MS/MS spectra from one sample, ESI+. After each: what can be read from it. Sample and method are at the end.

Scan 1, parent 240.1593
222.149: 100.0 (C13H20NO2+) / 124.076: 32.8 (C7H10NO+) / 96.081: 11.5 (C6H10N+) / 204.138: 10.2 (C13H18NO+) / 194.154: 9.9 (C12H20NO+) / 153.079: 9.0 / 140.071: 6.4 (C7H10NO2+) / 70.065: 6.2 (C4H8N+) / 150.128: 5.7 (C10H16N+) / 98.097: 5.4 (C6H12N+) / 69.070: 4.9 (C5H9+) / 176.143: 3.6 / 71.049: 3.4 / 122.060: 3.2 / 86.060: 3.1 / 240.160: 2.6 (C13H22NO3+ precursor) / 152.071: 2.6 / 152.107: 2.4
Which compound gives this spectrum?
C13H22NO3+; most likely C13H21NO3 as [M+H]+. No structure assigned. RT 6.3 min.

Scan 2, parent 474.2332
133.101: 100.0 (C10H13+) / 191.143: 56.1 (C13H19O+) / 137.096: 48.9 (C9H13O+) / 127.039: 19.3 (C6H7O3+) / 149.132: 9.7 (C11H17+) / 173.133: 7.5 (C13H17+) / 107.086: 5.6 (C8H11+) / 109.028: 4.4 (C6H5O2+) / 97.028: 4.4 (C5H5O2+) / 135.080: 4.3 (C9H11O+) / 163.148: 3.6 / 207.065: 2.7 / 121.101: 2.5 / 231.050: 2.4 / 69.034: 2.3
What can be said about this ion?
C22H36NO10+; most likely C22H32O10 as [M+NH4]+. No structure assigned. Likely class: Fatty Acyls. RT 6.0 min.
Candidates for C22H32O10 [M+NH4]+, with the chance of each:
18% CC1=CC(=O)CC(C)(C)C1C=CC(C)OC1OC(COC(=O)CC(=O)O)C(O)C(O)C1O (in silico)
82% none of these

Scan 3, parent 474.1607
127.039: 100.0 (C6H7O3+) / 191.143: 59.2 (C13H19O+) / 109.065: 29.9 (C7H9O+) / 109.028: 25.2 (C6H5O2+) / 209.154: 20.6 (C13H21O2+) / 231.050: 19.2 (C9H11O7+) / 85.028: 13.6 (C4H5O2+) / 135.080: 11.3 (C9H11O+) / 213.039: 10.9 (C9H9O6+) / 173.132: 10.3 (C13H17+) / 97.028: 8.7 (C5H5O2+) / 105.018: 8.4 (C3H5O4+) / 69.034: 8.2 (C4H5O+) / 81.034: 7.2 (C5H5O+) / 105.070: 6.1 (C8H9+) / 317.050: 6.0 (C12H13O10+) / 145.050: 5.5 (C6H9O4+) / 109.101: 5.2 (C8H13+)
Best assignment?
C20H28NO12+; most likely C20H24O12 as [M+NH4]+. No structure assigned. RT 6.3 min.

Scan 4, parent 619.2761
311.139: 100.0 (C18H19N2O3+) / 452.218: 65.5 (C25H30N3O5+) / 339.134: 63.4 (C19H19N2O4+) / 337.118: 47.9 (C19H17N2O4+) / 313.154: 35.9 (C18H21N2O3+) / 460.187: 32.1 (C26H26N3O5+) / 312.147: 23.8 (C18H20N2O3+•) / 164.071: 23.4 (C9H10NO2+) / 338.126: 22.5 (C19H18N2O4+•) / 297.123: 20.7 (C17H17N2O3+) / 140.071: 16.8 (C7H10NO2+) / 148.076: 14.5 (C9H10NO+) / 287.139: 12.7 (C16H19N2O3+) / 478.197: 11.6 (C26H28N3O6+) / 357.144: 9.6 (C19H21N2O5+) / 166.086: 8.9 (C9H12NO2+) / 271.144: 5.9 (C16H19N2O2+) / 146.060: 5.9 (C9H8NO+)
Which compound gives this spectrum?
C33H39N4O8+; most likely C33H38N4O8 as [M+H]+. No structure assigned. RT 6.3 min.
Candidates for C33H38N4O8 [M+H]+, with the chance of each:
17% C=CC1=C(C)C(Cc2[nH]c(C3c4[nH]c(CC5NC(=O)C(C)=C5CCO)c(C)c4C(=O)C3C(=O)O)c(CCC(=O)O)c2C)NC1=O (in silico)
83% none of these

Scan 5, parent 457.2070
191.143: 100.0 (C13H19O+) / 151.112: 53.3 (C10H15O+) / 133.101: 42.1 (C10H13+) / 209.154: 34.7 (C13H21O2+) / 137.096: 26.0 (C9H13O+) / 173.133: 18.9 (C13H17+) / 149.133: 18.2 (C11H17+) / 163.148: 17.9 (C12H19+) / 109.101: 15.4 (C8H13+) / 107.086: 15.0 (C8H11+) / 121.101: 15.0 (C9H13+) / 95.086: 13.2 (C7H11+) / 125.096: 12.3 (C8H13O+) / 135.080: 12.3 (C9H11O+) / 109.065: 9.8 (C7H9O+) / 147.117: 9.2 (C11H15+) / 149.096: 7.1 (C10H13O+) / 83.049: 6.9 (C5H7O+)
Which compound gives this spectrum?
The ion is C22H33O10+. RT 6.0 min.

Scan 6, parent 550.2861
353.196: 100.0 (C19H29O6+) / 215.143: 26.0 (C15H19O+) / 135.081: 10.7 (C9H11O+) / 261.148: 10.1 (C16H21O3+) / 69.070: 10.0 (C5H9+) / 163.075: 9.5 (C10H11O2+) / 243.138: 8.8 (C16H19O2+) / 143.070: 8.1 (C7H11O3+) / 137.096: 7.2 (C9H13O+) / 233.154: 7.0 (C15H21O2+) / 187.148: 6.9 (C14H19+) / 181.086: 6.2 (C10H13O3+) / 165.091: 6.1 (C10H13O2+) / 81.070: 6.1 (C6H9+) / 119.086: 5.9 (C9H11+) / 335.185: 4.8 / 107.086: 4.8 (C8H11+) / 153.091: 4.6 (C9H13O2+)
Identity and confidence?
C25H44NO12+; most likely C25H40O12 as [M+NH4]+. No structure assigned. RT 6.3 min.

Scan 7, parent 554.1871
339.071: 100.0 (C15H15O9+) / 177.055: 54.9 (C10H9O3+) / 223.060: 45.5 (C11H11O5+) / 179.070: 30.9 (C10H11O3+) / 205.050: 17.7 (C11H9O4+) / 207.065: 17.2 (C11H11O4+) / 137.060: 15.2 (C8H9O2+) / 147.044: 11.1 (C9H7O2+) / 469.113: 10.7 (C24H21O10+) / 155.070: 9.1 (C8H11O3+) / 231.065: 8.7 (C13H11O4+) / 307.097: 8.6 / 335.092: 7.8 / 162.068: 6.7 / 295.097: 6.3 (C18H15O4+) / 353.102: 6.0 / 151.076: 5.1 (C9H11O2+) / 323.093: 5.0
Which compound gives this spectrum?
C25H32NO13+; most likely C25H28O13 as [M+NH4]+. No structure assigned. RT 5.7 min.

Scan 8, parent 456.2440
59.049: 100.0 (C3H7O+) / 115.112: 36.7 (C7H15O+) / 191.164: 25.7 (C10H23O3+) / 127.039: 12.6 (C6H7O3+) / 57.070: 9.3 (C4H9+) / 85.028: 9.2 (C4H5O2+) / 145.050: 6.8 (C6H9O4+) / 173.154: 6.5 (C10H21O2+) / 105.018: 6.2 (C3H5O4+) / 97.028: 4.3 (C5H5O2+) / 109.029: 3.6 / 159.029: 2.4 / 231.050: 2.4 / 69.034: 2.3 / 99.044: 2.3 / 117.091: 2.3 / 87.008: 2.1
Annotation?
C19H38NO11+; most likely C19H34O11 as [M+NH4]+. No structure assigned. Likely class: Fatty Acyls. RT 6.5 min.

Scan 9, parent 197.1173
155.107: 100.0 (C9H15O2+) / 197.117: 47.9 (C11H17O3+ precursor) / 71.013: 32.2 (C3H3O2+) / 109.101: 23.5 (C8H13+) / 125.096: 16.3 (C8H13O+) / 107.086: 10.7 (C8H11+) / 83.086: 7.5 (C6H11+) / 85.101: 4.8 (C6H13+) / 139.076: 4.2 (C8H11O2+) / 127.112: 4.1 (C8H15O+) / 111.081: 3.9 / 179.107: 2.7
Best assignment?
The ion is C11H17O3+. RT 5.9 min.

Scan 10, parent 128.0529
128.053: 100.0 (C6H10NS+ precursor) / 69.070: 57.8 (C5H9+) / 84.015: 29.5 / 93.020: 21.8 / 82.065: 9.5 (C5H8N+) / 71.990: 6.2 (C2H2NS+) / 75.010: 5.2 / 56.965: 4.0 / 100.076: 3.9 / 83.086: 3.7 / 86.060: 3.5 / 84.081: 1.6 / 85.007: 1.5 / 110.032: 1.3
Annotation?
The ion is C6H10NS+. Likely class: Isothiocyanates. Possibly formed in the source. RT 6.1 min.

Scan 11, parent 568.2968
371.207: 100.0 (C19H31O7+) / 245.154: 45.5 (C16H21O2+) / 337.201: 35.4 / 143.070: 28.1 (C7H11O3+) / 69.070: 24.5 (C5H9+) / 81.070: 23.0 (C6H9+) / 211.097: 22.9 (C11H15O4+) / 285.134: 22.6 (C14H21O6+) / 129.055: 20.6 (C6H9O3+) / 137.096: 17.2 (C9H13O+) / 263.164: 16.2 (C16H23O3+) / 165.091: 12.7 (C10H13O2+) / 97.065: 12.5 (C6H9O+) / 135.081: 11.8 (C9H11O+) / 217.159: 11.4 (C15H21O+) / 267.123: 10.9 (C14H19O5+) / 193.086: 10.9 (C11H13O3+) / 155.107: 10.5 (C9H15O2+)
What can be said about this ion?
C25H46NO13+; most likely C25H42O13 as [M+NH4]+. No structure assigned. RT 6.0 min.

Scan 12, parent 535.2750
245.153: 100.0 (C16H21O2+) / 153.091: 79.8 (C9H13O2+) / 217.159: 65.6 (C15H21O+) / 165.091: 62.5 (C10H13O2+) / 143.070: 58.4 (C7H11O3+) / 263.165: 57.0 (C16H23O3+) / 337.201: 44.0 (C19H29O5+) / 81.070: 43.2 (C6H9+) / 199.149: 38.7 (C15H19+) / 123.080: 35.5 (C8H11O+) / 107.085: 34.6 (C8H11+) / 355.212: 34.5 (C19H31O6+) / 137.096: 32.7 (C9H13O+) / 119.086: 31.8 (C9H11+) / 97.065: 29.2 (C6H9O+) / 121.101: 28.0 (C9H13+) / 147.080: 26.2 (C10H11O+) / 109.065: 24.2 (C7H9O+)
Best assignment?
The ion is C25H43O12+. RT 5.6 min.

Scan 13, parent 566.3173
143.070: 100.0 (C7H11O3+) / 245.154: 78.9 (C16H21O2+) / 217.159: 55.8 (C15H21O+) / 161.081: 52.1 (C7H13O4+) / 369.227: 51.4 (C20H33O6+) / 137.096: 39.0 (C9H13O+) / 263.164: 37.7 (C16H23O3+) / 199.148: 34.4 (C15H19+) / 337.201: 34.0 / 153.091: 31.9 (C9H13O2+) / 165.091: 30.2 (C10H13O2+) / 123.080: 26.3 (C8H11O+) / 81.070: 24.5 (C6H9+) / 125.060: 21.3 (C7H9O2+) / 217.107: 19.6 (C10H17O5+) / 109.065: 18.8 (C7H9O+) / 199.097: 16.1 (C10H15O4+) / 147.080: 16.1 (C10H11O+)
What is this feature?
C26H48NO12+; most likely C26H44O12 as [M+NH4]+. No structure assigned. RT 6.4 min.

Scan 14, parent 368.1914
85.028: 100.0 (C4H5O2+) / 127.039: 95.9 (C6H7O3+) / 105.018: 88.4 (C3H5O4+) / 145.050: 44.6 (C6H9O4+) / 109.029: 29.9 (C6H5O2+) / 97.028: 29.9 (C5H5O2+) / 87.008: 20.5 (C3H3O3+) / 159.029: 19.2 (C6H7O5+) / 231.050: 17.5 / 69.034: 15.9 (C4H5O+) / 99.044: 13.4 (C5H7O2+) / 81.034: 7.3 (C5H5O+) / 189.039: 7.3 (C7H9O6+) / 73.028: 5.1 (C3H5O2+) / 147.029: 4.8 (C5H7O5+) / 213.039: 3.0 / 108.044: 2.9 / 55.018: 2.7
Identity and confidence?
C15H30NO9+; most likely C15H26O9 as [M+NH4]+. No structure assigned. Likely class: Fatty Acyls. RT 6.2 min.
Candidates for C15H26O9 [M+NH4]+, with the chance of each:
18% CCCCCCOC1OC(COC(=O)CC(=O)O)C(O)C(O)C1O (in silico)
82% none of these

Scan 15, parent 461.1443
383.112: 100.0 (C21H19O7+) / 275.055: 73.2 (C14H11O6+) / 231.065: 47.8 (C13H11O4+) / 351.086: 45.8 (C20H15O6+) / 323.091: 33.5 (C19H15O5+) / 368.089: 12.2 (C20H16O7+•) / 289.071: 11.1 (C15H13O6+) / 355.117: 9.9 (C20H19O6+) / 263.068: 9.8 / 411.107: 8.7 (C22H19O8+) / 247.059: 6.6 / 308.068: 6.0 / 181.049: 5.7 (C9H9O4+) / 291.087: 5.4 (C15H15O6+) / 153.055: 5.3 (C8H9O3+) / 155.070: 4.5 (C8H11O3+) / 291.063: 4.4 / 325.106: 4.2
Which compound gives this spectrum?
C23H25O10+; most likely C23H24O10 as [M+H]+. No structure assigned. Likely class: Aryltetralin lignans. RT 6.3 min.
Candidates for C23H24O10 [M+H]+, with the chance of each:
11% COC(=O)C1C(C(=O)O)=Cc2cc(OC)c(O)c(OC)c2C1c1cc(OC)c(O)c(OC)c1 (in silico)
89% none of these

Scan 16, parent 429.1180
275.055: 100.0 (C14H11O6+) / 231.065: 39.6 (C13H11O4+) / 383.112: 23.7 (C21H19O7+) / 323.091: 15.3 (C19H15O5+) / 247.060: 12.4 (C13H11O5+) / 368.089: 11.5 (C20H16O7+•) / 181.050: 9.5 (C9H9O4+) / 351.087: 7.8 (C20H15O6+) / 242.022: 6.5 / 260.032: 6.4 / 263.071: 6.3 (C17H11O3+) / 291.066: 6.1 (C18H11O4+) / 155.070: 6.0 (C8H11O3+) / 411.108: 5.8 (C22H19O8+) / 308.068: 5.6 / 322.085: 4.7 / 123.044: 4.5 (C7H7O2+) / 265.087: 4.4 (C17H13O3+)
Identity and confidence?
The ion is C22H21O9+. RT 6.3 min.

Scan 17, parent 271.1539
133.101: 100.0 (C10H13+) / 91.054: 94.1 (C7H7+) / 161.096: 55.6 (C11H13O+) / 119.086: 51.3 (C9H11+) / 117.070: 32.8 (C9H9+) / 253.144: 24.5 (C14H21O4+) / 179.106: 23.7 (C11H15O2+) / 149.096: 22.5 (C10H13O+) / 143.086: 22.3 (C11H11+) / 81.034: 20.6 (C5H5O+) / 105.070: 19.2 (C8H9+) / 79.054: 18.9 (C6H7+) / 83.049: 17.3 (C5H7O+) / 67.054: 17.0 (C5H7+) / 151.112: 15.7 (C10H15O+) / 93.070: 12.6 (C7H9+) / 81.070: 5.7 (C6H9+) / 95.086: 5.1 (C7H11+)
Annotation?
The ion is C14H23O5+. RT 5.8 min.

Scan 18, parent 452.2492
255.159: 100.0 (C14H23O4+) / 135.117: 24.4 (C10H15+) / 181.122: 14.3 (C11H17O2+) / 163.112: 5.3 (C11H15O+) / 145.102: 4.3 (C11H13+) / 67.054: 3.4 / 107.086: 3.0
Annotation?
Ion C20H38NO10+; neutral C20H34O10, RDBE 4; structure open. RT 5.9 min.

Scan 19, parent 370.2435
59.049: 100.0 (C3H7O+) / 115.112: 33.6 (C7H15O+) / 191.164: 19.8 (C10H23O3+) / 57.070: 7.1 (C4H9+) / 173.154: 7.0 (C10H21O2+) / 85.028: 5.7 (C4H5O2+) / 117.091: 2.9
Annotation?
C16H36NO8+; most likely C16H32O8 as [M+NH4]+. No structure assigned. Likely class: Organooxygen compounds. RT 5.8 min.
Candidates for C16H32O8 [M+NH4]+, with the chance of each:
17% CCCCOCC(C)OCC(C)OC1OC(CO)C(O)C(O)C1O (in silico)
83% none of these

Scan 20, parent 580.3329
291.195: 100.0 (C18H27O3+) / 273.185: 56.5 (C18H25O2+) / 189.112: 47.1 (C9H17O4+) / 383.243: 39.3 (C21H35O6+) / 81.070: 35.6 (C6H9+) / 365.232: 30.4 / 125.096: 24.7 (C8H13O+) / 163.112: 22.2 (C11H15O+) / 227.128: 21.8 (C12H19O4+) / 123.081: 15.9 (C8H11O+) / 275.055: 14.6 (C14H11O6+) / 181.122: 13.8 (C11H17O2+) / 171.102: 12.1 (C9H15O3+) / 383.112: 11.8 / 191.107: 11.7 (C12H15O2+) / 193.122: 10.7 (C12H17O2+) / 165.091: 10.4 (C10H13O2+) / 97.101: 10.0 (C7H13+)
Best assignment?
C27H50NO12+; most likely C27H46O12 as [M+NH4]+. No structure assigned. RT 6.5 min.

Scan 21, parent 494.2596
297.170: 100.0 (C16H25O5+) / 223.133: 45.6 (C13H19O3+) / 229.143: 11.2 (C12H21O4+) / 189.112: 9.2 (C9H17O4+) / 159.117: 8.8 (C12H15+) / 125.096: 8.7 (C8H13O+) / 95.049: 7.9 (C6H7O+) / 81.070: 6.1 (C6H9+) / 205.123: 6.0 (C13H17O2+) / 109.101: 5.3 (C8H13+) / 177.127: 4.9 (C12H17O+) / 173.117: 4.7 (C9H17O3+) / 149.132: 4.7 (C11H17+) / 107.086: 4.4 (C8H11+) / 67.054: 4.3 (C5H7+) / 227.127: 4.3 (C12H19O4+) / 93.070: 4.2 (C7H9+) / 121.065: 4.0 (C8H9O+)
Best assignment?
Tentative composition C22H40NO11+. RT 6.0 min.

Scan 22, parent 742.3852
291.195: 100.0 (C18H27O3+) / 383.243: 64.2 (C21H35O6+) / 273.185: 51.7 (C18H25O2+) / 365.232: 48.3 (C21H33O5+) / 189.112: 43.6 (C9H17O4+) / 81.070: 27.4 (C6H9+) / 227.128: 21.4 (C12H19O4+) / 125.096: 19.5 (C8H13O+) / 163.112: 16.2 (C11H15O+) / 123.080: 12.2 (C8H11O+) / 191.107: 10.7 (C12H15O2+) / 193.122: 9.8 (C12H17O2+) / 181.122: 9.4 (C11H17O2+) / 165.091: 8.7 (C10H13O2+) / 171.101: 8.6 (C9H15O3+) / 309.206: 8.6 (C18H29O4+) / 223.133: 7.9 (C13H19O3+) / 97.101: 7.1 (C7H13+)
Identity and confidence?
C33H60NO17+; most likely C33H56O17 as [M+NH4]+. No structure assigned. RT 6.1 min.

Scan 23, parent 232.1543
127.112: 100.0 (C8H15O+) / 197.117: 80.8 (C11H17O3+) / 109.101: 64.4 (C8H13+) / 173.117: 32.4 (C9H17O3+) / 155.107: 19.4 (C9H15O2+) / 179.107: 12.3 (C11H15O2+) / 153.127: 7.8 (C10H17O+) / 161.096: 6.0 (C11H13O+) / 137.096: 3.7 / 215.128: 2.3
Annotation?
The ion is C11H22NO4+. RT 5.8 min.

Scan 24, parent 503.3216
123.117: 100.0 (C9H15+) / 81.070: 94.5 (C6H9+) / 121.101: 89.6 (C9H13+) / 93.070: 80.5 (C7H9+) / 95.086: 71.0 (C7H11+) / 213.164: 50.5 (C16H21+) / 109.101: 47.9 (C8H13+) / 139.112: 46.3 (C9H15O+) / 107.086: 38.1 (C8H11+) / 167.107: 37.6 (C10H15O2+) / 95.049: 37.4 (C6H7O+) / 203.179: 34.9 (C15H23+) / 133.101: 30.7 (C10H13+) / 69.070: 30.6 (C5H9+) / 147.117: 30.4 (C11H15+) / 161.133: 30.4 (C12H17+) / 135.117: 27.2 (C10H15+) / 119.086: 26.2 (C9H11+)
Identity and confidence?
The ion is C26H47O9+. RT 6.4 min.

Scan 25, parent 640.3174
281.175: 100.0 (C16H25O4+) / 207.138: 21.8 (C13H19O2+) / 171.117: 13.5 (C13H15+) / 147.117: 12.1 (C11H15+) / 189.128: 7.0 (C13H17O+) / 93.070: 6.9 (C7H9+) / 79.054: 5.1 (C6H7+) / 161.133: 4.4 (C12H17+) / 91.039: 3.3 / 85.028: 2.7 / 129.070: 2.5 / 67.054: 2.3 / 107.085: 2.2 / 105.070: 2.2 / 91.054: 2.1
Which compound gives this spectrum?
C28H50NO15+; most likely C28H46O15 as [M+NH4]+. No structure assigned. RT 6.5 min.

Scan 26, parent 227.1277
169.086: 100.0 (C9H13O3+) / 111.081: 93.4 (C7H11O+) / 195.102: 74.9 (C11H15O3+) / 153.091: 68.6 (C9H13O2+) / 107.086: 31.0 (C8H11+) / 185.117: 26.5 (C10H17O3+) / 95.049: 16.8 (C6H7O+) / 83.086: 14.6 (C6H11+) / 109.065: 14.1 (C7H9O+) / 135.080: 13.3 (C9H11O+) / 109.101: 12.1 (C8H13+) / 125.096: 11.7 (C8H13O+) / 149.096: 10.2 (C10H13O+) / 91.054: 10.0 (C7H7+) / 137.060: 9.8 (C8H9O2+) / 155.070: 9.7 (C8H11O3+) / 151.075: 8.2 (C9H11O2+) / 101.023: 8.1 (C4H5O3+)
What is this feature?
C12H19O4+; most likely C12H18O4 as [M+H]+. No structure assigned. Likely class: Keto acids and derivatives. RT 6.1 min.

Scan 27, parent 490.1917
127.039: 100.0 (C6H7O3+) / 161.096: 73.3 (C11H13O+) / 99.044: 52.8 (C5H7O2+) / 179.107: 50.9 (C11H15O2+) / 109.029: 42.6 (C6H5O2+) / 85.028: 41.7 (C4H5O2+) / 133.101: 34.4 (C10H13+) / 97.029: 33.2 (C5H5O2+) / 105.018: 28.4 (C3H5O4+) / 189.091: 27.6 (C12H13O2+) / 225.112: 26.5 (C12H17O4+) / 207.138: 25.4 (C13H19O2+) / 145.050: 23.1 (C6H9O4+) / 159.029: 17.3 (C6H7O5+) / 163.112: 17.2 (C11H15O+) / 231.050: 13.8 (C9H11O7+) / 111.080: 13.4 (C7H11O+) / 69.034: 12.6 (C4H5O+)
Which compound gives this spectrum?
C21H32NO12+; most likely C21H28O12 as [M+NH4]+. No structure assigned. RT 6.1 min.

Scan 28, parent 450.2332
253.143: 100.0 (C14H21O4+) / 161.096: 31.6 (C11H13O+) / 179.107: 26.1 (C11H15O2+) / 133.101: 25.1 (C10H13+) / 91.054: 11.2 (C7H7+) / 119.086: 9.5 (C9H11+) / 117.070: 6.2 (C9H9+) / 149.096: 5.5 (C10H13O+) / 151.112: 3.7 / 143.086: 3.6 / 81.034: 3.3 / 79.054: 2.5 / 105.070: 2.4 / 67.054: 2.1 / 83.049: 2.1
What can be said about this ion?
C20H36NO10+; most likely C20H32O10 as [M+NH4]+. No structure assigned. RT 5.8 min.

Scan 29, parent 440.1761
127.039: 100.0 (C6H7O3+) / 109.029: 45.0 (C6H5O2+) / 105.018: 17.3 (C3H5O4+) / 97.029: 14.2 (C5H5O2+) / 81.034: 11.7 (C5H5O+) / 69.034: 11.4 (C4H5O+) / 85.028: 10.7 (C4H5O2+) / 213.039: 10.4 (C9H9O6+) / 231.050: 10.4 (C9H11O7+) / 159.029: 7.5 (C6H7O5+) / 99.044: 6.6 (C5H7O2+) / 145.050: 5.3 (C6H9O4+) / 299.040: 5.0 / 87.008: 5.0 (C3H3O3+) / 317.050: 4.5 / 83.086: 4.4 (C6H11+) / 147.029: 4.2 (C5H7O5+) / 157.159: 3.3
What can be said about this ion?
C17H30NO12+; most likely C17H26O12 as [M+NH4]+. No structure assigned. RT 6.1 min.

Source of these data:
Source: Arabidopsis thaliana
Mass spectrometer: Q Exactive
Study design: Kava (Piper methysticum) styrylpyrone synthases SPS1 and SPS2 and chalcone synthase CHS were expressed in the Arabidopsis thaliana tt4-2 mutant background. Metabolite profiles of independent transgenic lines are compared with the tt4-2 mutant and wild-type Columbia.
Genotype: wild type (Columbia)
Title: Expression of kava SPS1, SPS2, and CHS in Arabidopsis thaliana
